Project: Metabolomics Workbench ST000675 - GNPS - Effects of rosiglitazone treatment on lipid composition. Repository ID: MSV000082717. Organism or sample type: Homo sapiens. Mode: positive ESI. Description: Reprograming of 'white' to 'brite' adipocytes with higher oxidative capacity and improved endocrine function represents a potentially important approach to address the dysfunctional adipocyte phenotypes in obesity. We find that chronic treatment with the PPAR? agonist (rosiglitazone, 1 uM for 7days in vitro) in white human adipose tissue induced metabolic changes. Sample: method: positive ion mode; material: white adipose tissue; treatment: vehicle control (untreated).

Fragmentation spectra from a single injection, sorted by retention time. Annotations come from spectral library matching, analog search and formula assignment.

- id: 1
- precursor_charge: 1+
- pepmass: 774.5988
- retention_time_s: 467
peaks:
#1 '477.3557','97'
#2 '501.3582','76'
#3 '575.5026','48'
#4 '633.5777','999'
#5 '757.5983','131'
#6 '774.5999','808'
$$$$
Lipid: PE 38:1 (C43H84NO8P, [M+H]+). Only the total of carbons and double bonds is known.
Assigned peaks: 575.5026 = C37H67O4+; 774.5999 = precursor

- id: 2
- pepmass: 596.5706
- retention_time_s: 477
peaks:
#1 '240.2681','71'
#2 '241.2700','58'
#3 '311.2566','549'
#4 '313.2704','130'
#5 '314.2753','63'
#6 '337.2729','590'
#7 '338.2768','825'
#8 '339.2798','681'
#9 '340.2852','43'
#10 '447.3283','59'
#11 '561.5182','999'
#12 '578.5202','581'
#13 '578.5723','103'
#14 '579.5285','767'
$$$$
Not annotated.

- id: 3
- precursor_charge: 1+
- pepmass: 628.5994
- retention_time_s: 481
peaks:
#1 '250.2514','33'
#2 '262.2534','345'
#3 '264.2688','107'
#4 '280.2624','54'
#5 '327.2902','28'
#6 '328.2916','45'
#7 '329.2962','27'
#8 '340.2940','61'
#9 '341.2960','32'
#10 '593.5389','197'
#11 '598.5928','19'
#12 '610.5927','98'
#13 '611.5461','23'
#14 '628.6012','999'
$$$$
Ion formula C42H78NO2+; adduct and structure open.
Assigned peaks: 250.2514 = C17H32N+; 262.2534 = C18H32N+; 264.2688 = C18H34N+; 280.2624 = C18H34NO+; 598.5928 = C41H76NO+ (CH2O lost); 610.5927 = C42H76NO+ (H2O lost); 628.6012 = precursor

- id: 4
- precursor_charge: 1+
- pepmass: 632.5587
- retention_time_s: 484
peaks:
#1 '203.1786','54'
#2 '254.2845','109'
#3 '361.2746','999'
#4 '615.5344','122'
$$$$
Ion formula C40H74NO4+; adduct and structure open. Class: Glycerolipids.
Assigned peaks: 203.1786 = C15H23+; 254.2845 = C17H36N+; 361.2746 = C23H37O3+; 615.5344 = C40H71O4+ (NH3 lost)

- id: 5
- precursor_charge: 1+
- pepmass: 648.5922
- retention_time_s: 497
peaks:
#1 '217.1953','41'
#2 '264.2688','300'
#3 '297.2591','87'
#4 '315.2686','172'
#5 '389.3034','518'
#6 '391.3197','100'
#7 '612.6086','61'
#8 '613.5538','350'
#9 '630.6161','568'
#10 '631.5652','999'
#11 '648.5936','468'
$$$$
Ion formula C41H78NO4+; adduct and structure open. Class: Glycerolipids.
Assigned peaks: 217.1953 = C16H25+; 264.2688 = C18H34N+; 297.2591 = C22H33+; 315.2686 = C22H35O+; 391.3197 = C25H43O3+; 613.5538 = C41H73O3+ (H2O + NH3 lost); 631.5652 = C41H75O4+ (NH3 lost); 648.5936 = precursor

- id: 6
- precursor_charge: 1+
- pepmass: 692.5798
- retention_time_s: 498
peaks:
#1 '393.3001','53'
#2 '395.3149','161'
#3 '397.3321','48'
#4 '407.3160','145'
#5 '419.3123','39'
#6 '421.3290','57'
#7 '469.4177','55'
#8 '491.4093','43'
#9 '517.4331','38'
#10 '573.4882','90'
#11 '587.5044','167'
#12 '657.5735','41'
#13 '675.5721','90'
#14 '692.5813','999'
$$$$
Ion formula C42H78NO6+; adduct and structure open.
Assigned peaks: 393.3001 = C24H41O4+; 395.3149 = C24H43O4+; 397.3321 = C24H45O4+; 407.3160 = C25H43O4+; 421.3290 = C26H45O4+; 491.4093 = C31H55O4+; 573.4882 = C37H65O4+; 587.5044 = C38H67O4+; 657.5735 = C42H75NO4+•; 692.5813 = precursor

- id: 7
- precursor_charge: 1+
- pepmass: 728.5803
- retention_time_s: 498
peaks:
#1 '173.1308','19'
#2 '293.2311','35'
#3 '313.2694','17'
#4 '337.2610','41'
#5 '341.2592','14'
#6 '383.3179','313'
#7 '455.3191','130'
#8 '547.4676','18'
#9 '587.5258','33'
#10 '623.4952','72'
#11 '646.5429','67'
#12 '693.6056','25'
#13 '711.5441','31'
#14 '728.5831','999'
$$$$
Ion formula C45H78NO6+; adduct and structure open.
Assigned peaks: 293.2311 = C15H33O5+; 455.3191 = C29H43O4+; 587.5258 = C35H71O6+; 623.4952 = C40H65NO4+•; 646.5429 = C40H72NO5+ (C5H6O lost); 728.5831 = precursor

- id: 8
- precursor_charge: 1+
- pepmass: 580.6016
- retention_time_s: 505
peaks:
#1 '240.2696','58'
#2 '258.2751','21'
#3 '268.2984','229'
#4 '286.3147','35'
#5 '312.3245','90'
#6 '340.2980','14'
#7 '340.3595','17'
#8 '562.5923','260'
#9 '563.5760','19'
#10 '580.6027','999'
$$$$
Ion C38H78NO2+, likely [M+H]+ of C38H77NO2; structure open.
Ranked candidates for C38H77NO2 [M+H]+: N-[(2S,3R)-3-hydroxyoctadecan-2-yl]icosanamide, CCCCCCCCCCCCCCCCCCCC(=O)NC(C)C(O)CCCCCCCCCCCCCCC (0.29); N-(1-hydroxyoctadecan-2-yl)icosanamide, CCCCCCCCCCCCCCCCCCCC(=O)NC(CO)CCCCCCCCCCCCCCCC (0.10); something else (0.61)
Assigned peaks: 240.2696 = C16H34N+; 268.2984 = C18H38N+; 312.3245 = C20H42NO+; 340.3595 = C22H46NO+; 562.5923 = C38H76NO+ (H2O lost); 563.5760 = C38H75O2+ (NH3 lost); 580.6027 = precursor

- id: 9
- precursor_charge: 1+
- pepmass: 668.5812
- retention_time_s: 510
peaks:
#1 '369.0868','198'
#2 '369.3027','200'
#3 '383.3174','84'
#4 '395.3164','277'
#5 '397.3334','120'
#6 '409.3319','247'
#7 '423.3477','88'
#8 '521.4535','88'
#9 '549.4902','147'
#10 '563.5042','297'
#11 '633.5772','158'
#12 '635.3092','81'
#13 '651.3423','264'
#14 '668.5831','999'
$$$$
triacylglycerol; TG 37:1; C40H74O6; [M+NH4]+. Only the total of carbons and double bonds is known.
Assigned peaks: 369.3027 = C22H41O4+; 383.3174 = C23H43O4+; 395.3164 = C24H43O4+; 397.3334 = C24H45O4+; 409.3319 = C25H45O4+; 423.3477 = C26H47O4+; 521.4535 = C33H61O4+; 549.4902 = C35H65O4+; 563.5042 = C36H67O4+; 668.5831 = precursor

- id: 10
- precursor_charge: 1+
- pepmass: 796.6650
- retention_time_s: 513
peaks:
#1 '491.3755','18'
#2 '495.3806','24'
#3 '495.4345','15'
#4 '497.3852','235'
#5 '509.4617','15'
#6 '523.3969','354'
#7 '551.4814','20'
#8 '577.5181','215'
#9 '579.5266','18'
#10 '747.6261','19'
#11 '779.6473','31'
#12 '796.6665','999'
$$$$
Ion C47H90NO8+, likely [M+NH4]+ of C47H86O8; structure open. Class: Glycerolipids.
Ranked candidates for C47H86O8 [M+NH4]+: CCCCCCCCC=CCCCCCCCC(=O)OCC(COC(=O)CCCCCCCCCCCCCCC)OC(=O)CCCCCCCC(=O)OC (in silico) (0.10); CCCCCCCCC=CCCCCCCCC(=O)OC(COC(=O)CCCCCCCCCCCCCCC)COC(=O)CCCCCCCC(=O)OC (in silico) (0.08); something else (0.82)
Assigned peaks: 497.3852 = C29H53O6+; 523.3969 = C31H55O6+; 577.5181 = C37H69O4+; 796.6665 = precursor

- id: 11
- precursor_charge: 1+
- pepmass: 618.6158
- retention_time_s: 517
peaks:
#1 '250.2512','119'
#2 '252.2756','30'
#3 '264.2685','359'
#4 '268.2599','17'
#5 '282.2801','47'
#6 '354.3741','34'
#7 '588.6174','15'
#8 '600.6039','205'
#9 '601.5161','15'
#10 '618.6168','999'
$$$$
Ion formula C41H80NO2+; adduct and structure open.
Assigned peaks: 250.2512 = C17H32N+; 264.2685 = C18H34N+; 282.2801 = C18H36NO+; 354.3741 = C23H48NO+; 600.6039 = C41H78NO+ (H2O lost); 618.6168 = precursor

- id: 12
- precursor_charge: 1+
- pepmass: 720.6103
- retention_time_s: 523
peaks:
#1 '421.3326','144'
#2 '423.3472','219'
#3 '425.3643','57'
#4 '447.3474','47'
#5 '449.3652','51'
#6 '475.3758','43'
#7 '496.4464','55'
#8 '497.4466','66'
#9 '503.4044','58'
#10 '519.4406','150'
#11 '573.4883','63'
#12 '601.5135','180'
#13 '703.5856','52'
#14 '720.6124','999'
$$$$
Ion formula C44H82NO6+; adduct and structure open. Class: Glycerolipids.
Assigned peaks: 421.3326 = C26H45O4+; 423.3472 = C26H47O4+; 425.3643 = C26H49O4+; 447.3474 = C28H47O4+; 449.3652 = C28H49O4+; 475.3758 = C30H51O4+; 519.4406 = C33H59O4+; 573.4883 = C37H65O4+; 703.5856 = C44H79O6+ (NH3 lost); 720.6124 = precursor

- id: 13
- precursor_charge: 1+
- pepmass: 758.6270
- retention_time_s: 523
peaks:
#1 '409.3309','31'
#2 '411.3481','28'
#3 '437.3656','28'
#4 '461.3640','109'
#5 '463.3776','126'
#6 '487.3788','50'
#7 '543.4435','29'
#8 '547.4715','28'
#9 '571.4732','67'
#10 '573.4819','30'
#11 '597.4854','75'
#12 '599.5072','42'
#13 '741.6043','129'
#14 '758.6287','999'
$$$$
Ion formula C47H84NO6+; adduct and structure open. Class: Glycerolipids.
Assigned peaks: 409.3309 = C25H45O4+; 411.3481 = C25H47O4+; 461.3640 = C29H49O4+; 463.3776 = C29H51O4+; 487.3788 = C31H51O4+; 543.4435 = C35H59O4+; 547.4715 = C35H63O4+; 571.4732 = C37H63O4+; 597.4854 = C39H65O4+; 599.5072 = C39H67O4+; 741.6043 = C47H81O6+ (NH3 lost); 758.6287 = precursor

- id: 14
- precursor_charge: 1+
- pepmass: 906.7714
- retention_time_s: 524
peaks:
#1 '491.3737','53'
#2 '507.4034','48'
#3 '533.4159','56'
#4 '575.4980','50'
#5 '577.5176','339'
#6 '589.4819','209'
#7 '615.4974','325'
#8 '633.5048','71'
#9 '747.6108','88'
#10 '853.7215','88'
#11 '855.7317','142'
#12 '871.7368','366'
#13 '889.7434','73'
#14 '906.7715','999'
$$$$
Ion formula C55H104NO8+; adduct and structure open. Class: Glycerolipids.
Assigned peaks: 491.3737 = C30H51O5+; 507.4034 = C31H55O5+; 577.5176 = C37H69O4+; 589.4819 = C37H65O5+; 633.5048 = C39H69O6+; 747.6108 = C46H83O7+; 855.7317 = C54H97NO6+•; 871.7368 = C55H99O7+ (H2O + NH3 lost); 889.7434 = C55H101O8+ (NH3 lost); 906.7715 = precursor

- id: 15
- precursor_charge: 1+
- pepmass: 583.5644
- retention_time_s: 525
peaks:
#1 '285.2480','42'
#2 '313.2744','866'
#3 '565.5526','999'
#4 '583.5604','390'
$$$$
Ion formula C37H75O4+; adduct and structure open.
Assigned peaks: 313.2744 = C19H37O3+; 565.5526 = C37H73O3+ (H2O lost); 583.5604 = precursor

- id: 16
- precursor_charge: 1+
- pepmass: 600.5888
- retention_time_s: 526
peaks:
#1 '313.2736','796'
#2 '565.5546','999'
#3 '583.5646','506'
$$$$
Ion C37H78NO4+, likely [M+NH4]+ of C37H74O4; structure open. Class: Glycerolipids.
Assigned peaks: 313.2736 = C19H37O3+; 565.5546 = C37H73O3+ (H2O + NH3 lost); 583.5646 = C37H75O4+ (NH3 lost)

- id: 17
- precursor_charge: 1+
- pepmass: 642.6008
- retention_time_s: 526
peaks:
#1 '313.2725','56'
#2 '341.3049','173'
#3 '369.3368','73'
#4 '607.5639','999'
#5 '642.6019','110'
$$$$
Ion C39H80NO5+, likely [M+NH4]+ of C39H76O5; structure open.
Assigned peaks: 313.2725 = C19H37O3+; 341.3049 = C21H41O3+; 369.3368 = C23H45O3+; 607.5639 = C39H75O4+ (H2O + NH3 lost); 642.6019 = precursor

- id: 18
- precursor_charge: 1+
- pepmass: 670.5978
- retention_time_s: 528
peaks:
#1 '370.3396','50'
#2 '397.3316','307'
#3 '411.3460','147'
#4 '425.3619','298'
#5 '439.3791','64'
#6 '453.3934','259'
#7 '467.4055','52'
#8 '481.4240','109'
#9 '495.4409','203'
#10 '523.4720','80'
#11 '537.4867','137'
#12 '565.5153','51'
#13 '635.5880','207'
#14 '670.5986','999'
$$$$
Ion formula C40H80NO6+; adduct and structure open.
Assigned peaks: 397.3316 = C24H45O4+; 411.3460 = C25H47O4+; 425.3619 = C26H49O4+; 439.3791 = C27H51O4+; 453.3934 = C28H53O4+; 481.4240 = C30H57O4+; 495.4409 = C31H59O4+; 523.4720 = C33H63O4+; 537.4867 = C34H65O4+; 565.5153 = C36H69O4+; 670.5986 = precursor

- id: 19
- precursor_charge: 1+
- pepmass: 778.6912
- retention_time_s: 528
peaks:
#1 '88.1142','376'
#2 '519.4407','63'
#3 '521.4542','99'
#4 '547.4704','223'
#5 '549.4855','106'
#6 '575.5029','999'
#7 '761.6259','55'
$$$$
Ion C48H92NO6+, likely [M+NH4]+ of C48H88O6; structure open.
Assigned peaks: 519.4407 = C33H59O4+; 521.4542 = C33H61O4+; 547.4704 = C35H63O4+; 549.4855 = C35H65O4+; 575.5029 = C37H67O4+

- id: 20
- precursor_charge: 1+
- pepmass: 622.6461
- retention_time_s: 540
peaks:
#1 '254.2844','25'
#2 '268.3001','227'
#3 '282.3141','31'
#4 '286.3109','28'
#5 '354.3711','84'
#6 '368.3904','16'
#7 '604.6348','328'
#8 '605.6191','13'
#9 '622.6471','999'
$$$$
Ion C41H84NO2+, likely [M+H]+ of C41H83NO2; structure open.
Ranked candidates for C41H83NO2 [M+H]+: CCCCCCCCCCCCCCCCCCCCCCC(=O)NC(C)C(O)CCCCCCCCCCCCCCC (in silico) (0.19); something else (0.81)
Assigned peaks: 254.2844 = C17H36N+; 268.3001 = C18H38N+; 282.3141 = C19H40N+; 286.3109 = C18H40NO+; 354.3711 = C23H48NO+; 368.3904 = C24H50NO+; 604.6348 = C41H82NO+ (H2O lost); 605.6191 = C41H81O2+ (NH3 lost); 622.6471 = precursor

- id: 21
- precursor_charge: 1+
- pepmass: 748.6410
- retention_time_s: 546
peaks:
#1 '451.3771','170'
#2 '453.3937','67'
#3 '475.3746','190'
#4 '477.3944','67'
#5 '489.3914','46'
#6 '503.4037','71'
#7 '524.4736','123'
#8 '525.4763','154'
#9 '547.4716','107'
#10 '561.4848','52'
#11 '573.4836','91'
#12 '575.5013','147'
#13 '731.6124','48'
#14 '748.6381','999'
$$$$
The ion is best explained as C46H86NO6+.
Assigned peaks: 451.3771 = C28H51O4+; 453.3937 = C28H53O4+; 475.3746 = C30H51O4+; 477.3944 = C30H53O4+; 489.3914 = C31H53O4+; 547.4716 = C35H63O4+; 561.4848 = C36H65O4+; 573.4836 = C37H65O4+; 575.5013 = C37H67O4+; 748.6381 = precursor

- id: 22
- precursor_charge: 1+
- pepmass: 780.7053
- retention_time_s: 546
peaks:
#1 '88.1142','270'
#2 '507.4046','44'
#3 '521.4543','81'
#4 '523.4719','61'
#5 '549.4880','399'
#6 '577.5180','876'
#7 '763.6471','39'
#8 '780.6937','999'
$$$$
Ion C48H94NO6+, likely [M+NH4]+ of C48H90O6; structure open. Class: Glycerolipids.
Assigned peaks: 521.4543 = C33H61O4+; 523.4719 = C33H63O4+; 549.4880 = C35H65O4+; 577.5180 = C37H69O4+

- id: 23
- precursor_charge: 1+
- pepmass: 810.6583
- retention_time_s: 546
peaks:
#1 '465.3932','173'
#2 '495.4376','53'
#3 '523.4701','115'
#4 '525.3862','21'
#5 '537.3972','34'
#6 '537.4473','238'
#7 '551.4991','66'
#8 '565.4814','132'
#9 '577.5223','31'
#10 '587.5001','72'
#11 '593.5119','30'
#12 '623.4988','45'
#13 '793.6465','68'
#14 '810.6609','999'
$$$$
Lipid: TG 48:7 (C51H84O6, [M+NH4]+).
Assigned peaks: 465.3932 = C29H53O4+; 495.4376 = C31H59O4+; 523.4701 = C33H63O4+; 537.3972 = C35H53O4+; 565.4814 = C35H65O5+; 587.5001 = C38H67O4+; 593.5119 = C37H69O5+; 623.4988 = C41H67O4+; 810.6609 = precursor

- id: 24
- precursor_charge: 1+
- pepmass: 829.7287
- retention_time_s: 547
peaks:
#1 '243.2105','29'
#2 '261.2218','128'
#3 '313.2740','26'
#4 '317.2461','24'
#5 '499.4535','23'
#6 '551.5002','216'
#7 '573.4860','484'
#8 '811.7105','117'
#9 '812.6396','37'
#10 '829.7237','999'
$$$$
Ion C53H97O6+, likely [M+H]+ of C53H96O6; structure open.
Assigned peaks: 243.2105 = C18H27+; 261.2218 = C18H29O+; 313.2740 = C19H37O3+; 317.2461 = C21H33O2+; 499.4535 = C34H59O2+; 551.5002 = C35H67O4+; 573.4860 = C37H65O4+; 829.7237 = precursor

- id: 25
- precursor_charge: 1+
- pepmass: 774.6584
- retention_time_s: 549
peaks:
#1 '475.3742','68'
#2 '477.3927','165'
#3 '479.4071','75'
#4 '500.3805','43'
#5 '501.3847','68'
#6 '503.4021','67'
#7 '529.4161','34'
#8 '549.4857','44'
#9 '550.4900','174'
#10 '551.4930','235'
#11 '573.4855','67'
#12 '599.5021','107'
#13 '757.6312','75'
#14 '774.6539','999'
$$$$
Level 4: C48H88NO6+.
Assigned peaks: 477.3927 = C30H53O4+; 479.4071 = C30H55O4+; 501.3847 = C31H51NO4+•; 529.4161 = C33H55NO4+•; 549.4857 = C35H65O4+; 573.4855 = C37H65O4+; 599.5021 = C39H67O4+; 757.6312 = C48H85O6+ (NH3 lost); 774.6539 = precursor

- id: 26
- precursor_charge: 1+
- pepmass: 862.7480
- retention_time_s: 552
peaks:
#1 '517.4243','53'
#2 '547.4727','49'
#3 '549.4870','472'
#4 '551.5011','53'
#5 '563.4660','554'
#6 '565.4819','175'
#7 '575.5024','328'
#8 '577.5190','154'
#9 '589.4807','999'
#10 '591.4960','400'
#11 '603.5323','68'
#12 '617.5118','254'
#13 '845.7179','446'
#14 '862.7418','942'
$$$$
Tentative: TG 50:3;O (C53H96O7, [M+NH4]+).
Assigned peaks: 549.4870 = C35H65O4+; 551.5011 = C35H67O4+; 563.4660 = C35H63O5+; 565.4819 = C35H65O5+; 575.5024 = C37H67O4+; 589.4807 = C37H65O5+; 862.7418 = precursor

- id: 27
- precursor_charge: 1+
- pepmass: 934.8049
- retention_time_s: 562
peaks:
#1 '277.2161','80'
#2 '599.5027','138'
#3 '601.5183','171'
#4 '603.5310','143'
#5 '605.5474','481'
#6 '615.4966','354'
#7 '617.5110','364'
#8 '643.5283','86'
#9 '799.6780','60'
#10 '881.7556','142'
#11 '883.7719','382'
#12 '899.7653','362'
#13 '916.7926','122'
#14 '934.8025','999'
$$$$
Ion formula C57H108NO8+; adduct and structure open.
Assigned peaks: 277.2161 = C18H29O2+; 601.5183 = C39H69O4+; 603.5310 = C39H71O4+; 605.5474 = C39H73O4+; 617.5110 = C39H69O5+; 881.7556 = C57H101O6+ (2 H2O + NH3 lost); 899.7653 = C57H103O7+ (H2O + NH3 lost); 916.7926 = C57H106NO7+ (H2O lost); 934.8025 = precursor

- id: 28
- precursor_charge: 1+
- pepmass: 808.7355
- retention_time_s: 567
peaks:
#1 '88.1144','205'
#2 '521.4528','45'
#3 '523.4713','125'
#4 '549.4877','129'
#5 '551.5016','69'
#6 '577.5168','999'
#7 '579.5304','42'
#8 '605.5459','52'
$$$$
Ion formula C50H98NO6+; adduct and structure open. Class: Glycerolipids.
Assigned peaks: 521.4528 = C33H61O4+; 523.4713 = C33H63O4+; 549.4877 = C35H65O4+; 551.5016 = C35H67O4+; 577.5168 = C37H69O4+; 579.5304 = C37H71O4+; 605.5459 = C39H73O4+

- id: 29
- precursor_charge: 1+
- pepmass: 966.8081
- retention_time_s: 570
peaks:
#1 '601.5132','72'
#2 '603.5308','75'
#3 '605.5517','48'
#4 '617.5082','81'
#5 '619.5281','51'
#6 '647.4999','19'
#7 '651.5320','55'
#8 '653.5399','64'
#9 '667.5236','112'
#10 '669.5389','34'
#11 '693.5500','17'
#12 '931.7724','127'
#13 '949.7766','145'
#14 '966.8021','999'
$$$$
Ion formula C59H109NNaO7+; adduct and structure open. Another ion of the same compound would help confirm this.
Assigned peaks: 601.5132 = C37H70NaO4+; 617.5082 = C37H70NaO5+; 651.5320 = C41H72NaO4+; 653.5399 = C39H73O7+; 667.5236 = C41H72NaO5+; 669.5389 = C41H74NaO5+; 949.7766 = C59H106NaO7+ (NH3 lost); 966.8021 = precursor

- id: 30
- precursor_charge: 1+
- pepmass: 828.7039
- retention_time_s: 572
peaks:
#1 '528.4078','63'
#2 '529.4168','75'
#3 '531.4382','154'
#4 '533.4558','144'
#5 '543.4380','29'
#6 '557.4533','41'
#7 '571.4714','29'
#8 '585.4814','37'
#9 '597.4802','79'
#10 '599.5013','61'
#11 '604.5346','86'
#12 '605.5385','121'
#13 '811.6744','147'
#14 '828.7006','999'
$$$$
Ion formula C52H94NO6+; adduct and structure open.
Assigned peaks: 528.4078 = C33H54NO4+; 529.4168 = C33H55NO4+•; 531.4382 = C34H59O4+; 533.4558 = C34H61O4+; 543.4380 = C35H59O4+; 557.4533 = C36H61O4+; 571.4714 = C37H63O4+; 599.5013 = C39H67O4+; 604.5346 = C38H70NO4+; 605.5385 = C38H71NO4+•; 828.7006 = precursor

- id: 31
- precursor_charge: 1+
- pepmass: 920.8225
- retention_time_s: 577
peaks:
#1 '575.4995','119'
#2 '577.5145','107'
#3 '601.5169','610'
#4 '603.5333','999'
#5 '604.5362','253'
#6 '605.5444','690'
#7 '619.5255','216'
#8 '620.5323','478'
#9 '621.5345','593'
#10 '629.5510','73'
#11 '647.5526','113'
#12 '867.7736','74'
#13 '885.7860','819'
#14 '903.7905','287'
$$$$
Ion formula C57H110NO7+; adduct and structure open.
Assigned peaks: 575.4995 = C37H67O4+; 603.5333 = C39H71O4+; 619.5255 = C39H71O5+; 621.5345 = C38H71NO5+•; 647.5526 = C40H73NO5+•; 867.7736 = C57H103O5+ (2 H2O + NH3 lost); 885.7860 = C57H105O6+ (H2O + NH3 lost)

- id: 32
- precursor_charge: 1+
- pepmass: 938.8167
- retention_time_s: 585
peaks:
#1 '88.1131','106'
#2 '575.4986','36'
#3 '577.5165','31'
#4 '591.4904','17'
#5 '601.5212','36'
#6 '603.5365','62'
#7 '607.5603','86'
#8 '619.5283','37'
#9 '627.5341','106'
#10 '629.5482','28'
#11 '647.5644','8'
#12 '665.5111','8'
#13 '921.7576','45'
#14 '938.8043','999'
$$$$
Ion formula C60H108NO6+; adduct and structure open.
Assigned peaks: 577.5165 = C37H69O4+; 591.4904 = C36H65NO5+•; 601.5212 = C39H69O4+; 603.5365 = C39H71O4+; 619.5283 = C39H71O5+; 627.5341 = C41H71O4+; 629.5482 = C41H73O4+

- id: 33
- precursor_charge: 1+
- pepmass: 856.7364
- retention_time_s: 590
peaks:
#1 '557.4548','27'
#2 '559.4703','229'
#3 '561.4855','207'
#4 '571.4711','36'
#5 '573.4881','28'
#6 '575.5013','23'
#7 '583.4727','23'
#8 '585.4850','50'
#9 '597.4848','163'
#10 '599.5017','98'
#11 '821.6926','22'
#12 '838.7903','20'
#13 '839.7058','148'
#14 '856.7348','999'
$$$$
Ion formula C54H98NO6+; adduct and structure open. Class: Glycerolipids.
Assigned peaks: 557.4548 = C36H61O4+; 559.4703 = C36H63O4+; 561.4855 = C36H65O4+; 571.4711 = C37H63O4+; 573.4881 = C37H65O4+; 575.5013 = C37H67O4+; 583.4727 = C38H63O4+; 585.4850 = C38H65O4+; 597.4848 = C39H65O4+; 599.5017 = C39H67O4+; 856.7348 = precursor
